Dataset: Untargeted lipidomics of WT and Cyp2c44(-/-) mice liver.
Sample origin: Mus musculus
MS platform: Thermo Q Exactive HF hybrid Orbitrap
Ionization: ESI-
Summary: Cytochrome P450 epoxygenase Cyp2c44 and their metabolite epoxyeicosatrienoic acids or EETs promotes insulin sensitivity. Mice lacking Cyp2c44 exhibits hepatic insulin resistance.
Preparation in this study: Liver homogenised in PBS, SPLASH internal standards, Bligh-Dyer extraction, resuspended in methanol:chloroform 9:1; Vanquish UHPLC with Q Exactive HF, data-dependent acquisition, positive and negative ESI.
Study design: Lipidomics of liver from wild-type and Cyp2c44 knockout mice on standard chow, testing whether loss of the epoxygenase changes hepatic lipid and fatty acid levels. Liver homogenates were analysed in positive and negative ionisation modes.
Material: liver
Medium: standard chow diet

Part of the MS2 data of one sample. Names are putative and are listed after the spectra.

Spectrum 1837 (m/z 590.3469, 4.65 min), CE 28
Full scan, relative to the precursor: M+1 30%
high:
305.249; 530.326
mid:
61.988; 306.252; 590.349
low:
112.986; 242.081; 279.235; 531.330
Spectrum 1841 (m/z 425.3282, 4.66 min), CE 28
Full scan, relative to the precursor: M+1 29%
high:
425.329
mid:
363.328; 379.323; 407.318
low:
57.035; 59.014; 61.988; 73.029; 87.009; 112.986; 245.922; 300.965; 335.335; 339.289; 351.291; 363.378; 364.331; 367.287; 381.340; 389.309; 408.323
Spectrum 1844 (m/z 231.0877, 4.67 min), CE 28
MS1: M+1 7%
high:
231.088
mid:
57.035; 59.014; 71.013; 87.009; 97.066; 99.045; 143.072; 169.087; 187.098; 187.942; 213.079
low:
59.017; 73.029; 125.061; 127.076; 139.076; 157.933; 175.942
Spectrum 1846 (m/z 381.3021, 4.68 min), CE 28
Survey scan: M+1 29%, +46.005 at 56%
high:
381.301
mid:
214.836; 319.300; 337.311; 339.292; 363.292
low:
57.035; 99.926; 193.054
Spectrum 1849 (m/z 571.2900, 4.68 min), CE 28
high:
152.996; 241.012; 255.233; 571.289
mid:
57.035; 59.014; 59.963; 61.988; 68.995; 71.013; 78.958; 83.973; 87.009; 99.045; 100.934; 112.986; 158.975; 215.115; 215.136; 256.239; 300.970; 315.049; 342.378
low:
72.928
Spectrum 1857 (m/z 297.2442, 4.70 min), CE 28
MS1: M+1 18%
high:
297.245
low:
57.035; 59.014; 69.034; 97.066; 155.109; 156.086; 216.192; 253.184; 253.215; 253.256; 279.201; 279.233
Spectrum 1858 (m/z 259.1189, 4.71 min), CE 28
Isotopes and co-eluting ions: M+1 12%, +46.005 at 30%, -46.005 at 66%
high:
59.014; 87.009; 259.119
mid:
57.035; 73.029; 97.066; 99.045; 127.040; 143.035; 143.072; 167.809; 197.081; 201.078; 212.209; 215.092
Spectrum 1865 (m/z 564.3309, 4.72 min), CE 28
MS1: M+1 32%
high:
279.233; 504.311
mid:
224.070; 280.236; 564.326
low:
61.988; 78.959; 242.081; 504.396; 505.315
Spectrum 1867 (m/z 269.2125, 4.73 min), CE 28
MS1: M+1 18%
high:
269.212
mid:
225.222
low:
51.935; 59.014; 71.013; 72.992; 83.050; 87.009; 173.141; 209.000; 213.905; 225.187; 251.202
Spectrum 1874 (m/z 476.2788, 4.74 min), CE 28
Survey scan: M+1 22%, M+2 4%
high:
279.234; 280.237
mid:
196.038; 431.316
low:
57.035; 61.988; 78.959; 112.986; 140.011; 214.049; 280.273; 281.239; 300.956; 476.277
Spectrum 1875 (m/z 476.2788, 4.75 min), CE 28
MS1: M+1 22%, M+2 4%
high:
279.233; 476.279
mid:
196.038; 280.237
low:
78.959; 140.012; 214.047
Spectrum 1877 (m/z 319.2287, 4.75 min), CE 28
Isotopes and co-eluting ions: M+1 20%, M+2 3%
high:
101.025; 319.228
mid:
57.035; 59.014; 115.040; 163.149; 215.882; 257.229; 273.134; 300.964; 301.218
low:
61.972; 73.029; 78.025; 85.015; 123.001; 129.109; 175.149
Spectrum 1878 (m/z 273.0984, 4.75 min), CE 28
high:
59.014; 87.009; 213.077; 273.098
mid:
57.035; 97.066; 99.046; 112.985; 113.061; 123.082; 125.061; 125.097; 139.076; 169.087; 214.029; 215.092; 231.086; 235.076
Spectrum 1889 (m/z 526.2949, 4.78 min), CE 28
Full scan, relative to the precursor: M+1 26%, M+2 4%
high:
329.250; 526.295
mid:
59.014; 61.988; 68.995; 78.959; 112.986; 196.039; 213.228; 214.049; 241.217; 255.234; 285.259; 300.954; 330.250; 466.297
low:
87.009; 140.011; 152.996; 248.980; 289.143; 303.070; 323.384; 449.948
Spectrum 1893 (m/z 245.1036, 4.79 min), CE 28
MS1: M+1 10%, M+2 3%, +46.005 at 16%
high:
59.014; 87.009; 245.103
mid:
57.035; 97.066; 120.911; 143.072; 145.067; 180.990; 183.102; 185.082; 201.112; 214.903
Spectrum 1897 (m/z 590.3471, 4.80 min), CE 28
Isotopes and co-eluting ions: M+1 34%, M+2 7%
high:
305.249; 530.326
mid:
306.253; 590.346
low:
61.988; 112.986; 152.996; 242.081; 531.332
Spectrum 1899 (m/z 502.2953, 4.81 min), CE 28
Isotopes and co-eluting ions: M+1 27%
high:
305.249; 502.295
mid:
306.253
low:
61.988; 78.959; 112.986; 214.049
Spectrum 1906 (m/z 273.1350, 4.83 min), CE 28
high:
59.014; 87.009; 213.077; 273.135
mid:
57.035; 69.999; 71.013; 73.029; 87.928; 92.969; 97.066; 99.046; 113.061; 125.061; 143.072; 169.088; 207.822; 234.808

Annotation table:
1837 (590.3469): LPC 20:3, C28H52NO7P, [M+HCOO]-; lysophosphatidylcholine by its class-specific fragments. The chain is known only by its carbons and double bonds.
Peak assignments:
- 305.249 C20H33O2-
- 530.326 C27H49NO7P- loss of C2H4O2
- 590.349 C29H53NO9P- (precursor)
1841 (425.3282): The ion is C25H45O5-.
Peak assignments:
- 57.035 C3H5O-
- 59.014 C2H3O2-
- 73.029 C3H5O2-
- 87.009 C3H3O3-
- 351.291 C22H39O3- loss of C3H6O2
- 363.328 C24H43O2- loss of CH2O3
- 367.287 C22H39O4- loss of C3H6O
- 379.323 C24H43O3- loss of CH2O2
- 407.318 C25H43O4- loss of H2O
- 425.329 C25H45O5- (precursor)
1844 (231.0877): The ion is C10H15O6-.
Peak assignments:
- 57.035 C3H5O-
- 59.014 C2H3O2-
- 71.013 C3H3O2-
- 73.029 C3H5O2-
- 87.009 C3H3O3-
- 97.066 C6H9O-
- 99.045 C5H7O2-
- 125.061 C7H9O2-
- 127.076 C7H11O2-
- 139.076 C8H11O2- loss of C2H4O4
- 143.072 C7H11O3- loss of C3H4O3
- 169.087 C9H13O3- loss of CH2O3
- 187.098 C9H15O4- loss of CO2
- 231.088 C10H15O6- (precursor)
1846 (381.3021): Likely formula C23H42O4 ([M-H]-, ion C23H41O4-).
Peak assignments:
- 57.035 C3H5O-
- 319.300 C22H39O- loss of CH2O3
- 337.311 C22H41O2- loss of CO2
- 339.292 C21H39O3- loss of C2H2O
- 363.292 C23H39O3- loss of H2O
- 381.301 C23H41O4- (precursor)
1849 (571.2900): The ion is C25H48O12P-.
Peak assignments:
- 57.035 C3H5O-
- 59.014 C2H3O2-
- 71.013 C3H3O2-
- 78.958 O3P-
- 87.009 C3H3O3-
- 99.045 C5H7O2-
- 152.996 C3H6O5P-
- 241.012 C6H10O8P-
- 255.233 C16H31O2-
- 315.049 C9H16O10P-
- 571.289 C25H48O12P- (precursor)
1857 (297.2442): The ion is C18H33O3-.
Peak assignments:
- 57.035 C3H5O-
- 59.014 C2H3O2-
- 69.034 C4H5O-
- 97.066 C6H9O-
- 155.109 C9H15O2-
- 279.233 C18H31O2- loss of H2O
- 297.245 C18H33O3- (precursor)
1858 (259.1189): The ion is C12H19O6-.
Peak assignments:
- 57.035 C3H5O-
- 59.014 C2H3O2-
- 73.029 C3H5O2-
- 87.009 C3H3O3-
- 97.066 C6H9O-
- 99.045 C5H7O2-
- 127.040 C6H7O3-
- 143.035 C6H7O4-
- 143.072 C7H11O3-
- 201.078 C9H13O5- loss of C3H6O
- 215.092 C10H15O5- loss of C2H4O
- 259.119 C12H19O6- (precursor)
1865 (564.3309): Level 3: LPC 18:2 | C26H50NO7P | [M+HCOO]-.
Peak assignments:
- 224.070 C7H15NO5P-
- 279.233 C18H31O2-
- 504.311 C25H47NO7P- loss of C2H4O2
- 564.326 C27H51NO9P- (precursor)
1867 (269.2125): The ion is C16H29O3-.
Peak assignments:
- 59.014 C2H3O2-
- 71.013 C3H3O2-
- 83.050 C5H7O-
- 87.009 C3H3O3-
- 225.187 C14H25O2- loss of C2H4O
- 225.222 C15H29O- loss of CO2
- 251.202 C16H27O2- loss of H2O
- 269.212 C16H29O3- (precursor)
1874 (476.2788): Fragments are those of a lysophosphatidylethanolamine. Mass fits LPE 18:2, C23H44NO7P, as [M-H]-.
Peak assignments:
- 196.038 C5H11NO5P-
- 279.234 C18H31O2-
- 476.277 C23H43NO7P- (precursor)
1875 (476.2788): LPE 18:2, C23H44NO7P, [M-H]-; lysophosphatidylethanolamine by its class-specific fragments.
Peak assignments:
- 78.959 O3P-
- 196.038 C5H11NO5P-
- 279.233 C18H31O2-
- 476.279 C23H43NO7P- (precursor)
1877 (319.2287): The ion is C20H31O3-.
Peak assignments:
- 57.035 C3H5O-
- 59.014 C2H3O2-
- 73.029 C3H5O2-
- 101.025 C4H5O3-
- 115.040 C5H7O3-
- 163.149 C12H19-
- 175.149 C13H19-
- 257.229 C19H29- loss of CH2O3
- 301.218 C20H29O2- loss of H2O
- 319.228 C20H31O3- (precursor)
1878 (273.0984): The ion is C12H17O7-.
Peak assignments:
- 57.035 C3H5O-
- 59.014 C2H3O2-
- 87.009 C3H3O3-
- 97.066 C6H9O-
- 99.046 C5H7O2-
- 113.061 C6H9O2-
- 123.082 C8H11O-
- 125.061 C7H9O2-
- 125.097 C8H13O-
- 139.076 C8H11O2-
- 169.087 C9H13O3-
- 213.077 C10H13O5- loss of C2H4O2
- 273.098 C12H17O7- (precursor)
1889 (526.2949): Lipid: LPE 22:5 (C27H46NO7P, [M-H]-).
Peak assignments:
- 59.014 C2H3O2-
- 78.959 O3P-
- 87.009 C3H3O3-
- 140.011 C2H7NO4P-
- 152.996 C3H6O5P-
- 196.039 C5H11NO5P-
- 214.049 C5H13NO6P-
- 241.217 C15H29O2-
- 255.234 C16H31O2-
- 285.259 C21H33-
- 329.250 C22H33O2-
- 526.295 C27H45NO7P- (precursor)
1893 (245.1036): The ion is C11H17O6-.
Peak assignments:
- 57.035 C3H5O-
- 59.014 C2H3O2-
- 87.009 C3H3O3-
- 97.066 C6H9O-
- 143.072 C7H11O3-
- 183.102 C10H15O3- loss of CH2O3
- 185.082 C9H13O4- loss of C2H4O2
- 245.103 C11H17O6- (precursor)
1897 (590.3471): LPC 20:3, C28H52NO7P, [M+HCOO]-; lysophosphatidylcholine by its class-specific fragments. Double-bond position and branching are not determined.
Peak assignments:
- 305.249 C20H33O2-
- 530.326 C27H49NO7P- loss of C2H4O2
- 590.346 C29H53NO9P- (precursor)
1899 (502.2953): Fragments are those of a lysophosphatidylethanolamine. Mass fits LPE 20:3, C25H46NO7P, as [M-H]-. Double-bond position and branching are not determined.
Peak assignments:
- 305.249 C20H33O2-
- 502.295 C25H45NO7P- (precursor)
1906 (273.1350): The ion is C13H21O6-.
Peak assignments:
- 57.035 C3H5O-
- 59.014 C2H3O2-
- 71.013 C3H3O2-
- 73.029 C3H5O2-
- 87.009 C3H3O3-
- 97.066 C6H9O-
- 99.046 C5H7O2-
- 113.061 C6H9O2-
- 125.061 C7H9O2-
- 143.072 C7H11O3-
- 169.088 C9H13O3-
- 213.077 C10H13O5- loss of C3H8O
- 273.135 C13H21O6- (precursor)
